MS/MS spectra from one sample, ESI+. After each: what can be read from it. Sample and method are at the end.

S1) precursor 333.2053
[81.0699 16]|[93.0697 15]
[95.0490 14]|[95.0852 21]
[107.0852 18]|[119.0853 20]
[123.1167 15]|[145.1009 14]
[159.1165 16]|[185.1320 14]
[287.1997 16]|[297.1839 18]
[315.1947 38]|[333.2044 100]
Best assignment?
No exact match. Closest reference: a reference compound, CC1CCC2(CO)C(C(=O)O)=CCCC2C1(C)CCC(CO)CCO ([M+H-2H2O]+ 319.2268), shifted by +13.9793 (+O -H2). 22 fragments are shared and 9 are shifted. Ion formula C20H29O4+. Treat the relationship as a lead only. Elutes at 9.4 min.
Fragment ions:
  333.2044: C20H29O4+ precursor
  315.1947: C20H27O3+
  297.1839: C20H25O2+
  287.1997: C19H27O2+
  185.1320: C14H17+
  159.1165: C12H15+
  123.1167: C9H15+
  119.0853: C9H11+
  107.0852: C8H11+
  95.0852: C7H11+
  95.0490: C6H7O+
  93.0697: C7H9+
  81.0699: C6H9+

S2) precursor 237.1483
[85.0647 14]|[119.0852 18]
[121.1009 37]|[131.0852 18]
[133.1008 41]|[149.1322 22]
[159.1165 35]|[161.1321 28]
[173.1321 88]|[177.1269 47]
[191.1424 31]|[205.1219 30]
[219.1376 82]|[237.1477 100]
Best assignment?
Ion formula C14H21O3+; adduct and structure open. (p = 1.00). Elutes at 9.4 min.
Fragment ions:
  237.1477: C14H21O3+ precursor
  219.1376: C14H19O2+
  205.1219: C13H17O2+
  191.1424: C13H19O+
  177.1269: C12H17O+
  173.1321: C13H17+
  161.1321: C12H17+
  159.1165: C12H15+
  149.1322: C11H17+
  131.0852: C10H11+
  119.0852: C9H11+
  85.0647: C5H9O+

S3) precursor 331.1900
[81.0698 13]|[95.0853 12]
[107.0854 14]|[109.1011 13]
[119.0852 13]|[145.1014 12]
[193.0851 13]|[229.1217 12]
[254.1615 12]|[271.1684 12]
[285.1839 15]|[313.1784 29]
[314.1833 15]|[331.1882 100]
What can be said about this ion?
Ion formula C20H27O4+; adduct and structure open. (p = 0.99). Elutes at 9.4 min.
Fragment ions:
  331.1882: C20H27O4+ precursor
  313.1784: C20H25O3+
  285.1839: C19H25O2+
  271.1684: C18H23O2+
  229.1217: C15H17O2+
  193.0851: C11H13O3+
  119.0852: C9H11+
  109.1011: C8H13+
  107.0854: C8H11+
  95.0853: C7H11+
  81.0698: C6H9+

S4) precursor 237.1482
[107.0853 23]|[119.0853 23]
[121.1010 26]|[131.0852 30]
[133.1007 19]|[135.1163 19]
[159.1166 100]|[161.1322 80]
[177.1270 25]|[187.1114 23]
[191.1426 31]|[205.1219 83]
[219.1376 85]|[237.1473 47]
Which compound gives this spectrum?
Ion C14H21O3+, likely [M+H]+ of C14H20O3; structure open. (p = 0.89). Elutes at 9.5 min.
Fragment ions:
  237.1473: C14H21O3+ precursor
  219.1376: C14H19O2+
  205.1219: C13H17O2+
  191.1426: C13H19O+
  187.1114: C13H15O+
  177.1270: C12H17O+
  161.1322: C12H17+
  159.1166: C12H15+
  135.1163: C10H15+
  131.0852: C10H11+
  119.0853: C9H11+
  107.0853: C8H11+

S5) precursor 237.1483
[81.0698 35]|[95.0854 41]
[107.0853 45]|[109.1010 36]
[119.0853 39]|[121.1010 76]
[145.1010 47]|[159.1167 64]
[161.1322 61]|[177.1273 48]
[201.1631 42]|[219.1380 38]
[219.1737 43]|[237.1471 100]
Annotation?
Ion formula C14H21O3+; adduct and structure open. (p = 1.00). Elutes at 9.6 min.
Fragment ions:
  237.1471: C14H21O3+ precursor
  219.1380: C14H19O2+
  177.1273: C12H17O+
  161.1322: C12H17+
  159.1167: C12H15+
  119.0853: C9H11+
  109.1010: C8H13+
  107.0853: C8H11+
  95.0854: C7H11+
  81.0698: C6H9+

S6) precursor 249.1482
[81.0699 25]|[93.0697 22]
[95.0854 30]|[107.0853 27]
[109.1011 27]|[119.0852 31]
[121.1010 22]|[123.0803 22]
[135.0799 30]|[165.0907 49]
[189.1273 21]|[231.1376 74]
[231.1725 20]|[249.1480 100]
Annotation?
Ion formula C15H21O3+; adduct and structure open. (p = 1.00). Elutes at 9.7 min.
Fragment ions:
  249.1480: C15H21O3+ precursor
  231.1376: C15H19O2+
  189.1273: C13H17O+
  165.0907: C10H13O2+
  135.0799: C9H11O+
  123.0803: C8H11O+
  119.0852: C9H11+
  109.1011: C8H13+
  107.0853: C8H11+
  95.0854: C7H11+
  93.0697: C7H9+
  81.0699: C6H9+

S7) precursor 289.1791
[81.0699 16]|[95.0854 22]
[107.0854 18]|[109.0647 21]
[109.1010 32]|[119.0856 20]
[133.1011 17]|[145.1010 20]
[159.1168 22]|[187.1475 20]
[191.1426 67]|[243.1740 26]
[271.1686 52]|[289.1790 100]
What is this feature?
Ion formula C18H25O3+; adduct and structure open. (p = 1.00). Elutes at 9.8 min.
Fragment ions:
  289.1790: C18H25O3+ precursor
  271.1686: C18H23O2+
  243.1740: C17H23O+
  191.1426: C13H19O+
  187.1475: C14H19+
  159.1168: C12H15+
  119.0856: C9H11+
  109.1010: C8H13+
  109.0647: C7H9O+
  107.0854: C8H11+
  95.0854: C7H11+
  81.0699: C6H9+

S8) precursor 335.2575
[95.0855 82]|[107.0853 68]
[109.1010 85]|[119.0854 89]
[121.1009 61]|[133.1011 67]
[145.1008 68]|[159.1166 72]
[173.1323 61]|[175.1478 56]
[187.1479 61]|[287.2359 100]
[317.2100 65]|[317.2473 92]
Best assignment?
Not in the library, but it fragments like Dihydrotestosterone (CC12CCC3C(CCC4CC(=O)CCC43C)C1CCC2O) offset by +44.0262 = +C2H4O. 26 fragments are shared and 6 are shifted. That gives C21H34O3 ([M+H]+). The scaffold is a hypothesis. Elutes at 9.9 min.
Fragment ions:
  317.2473: C21H33O2+
  187.1479: C14H19+
  175.1478: C13H19+
  173.1323: C13H17+
  159.1166: C12H15+
  119.0854: C9H11+
  109.1010: C8H13+
  107.0853: C8H11+
  95.0855: C7H11+
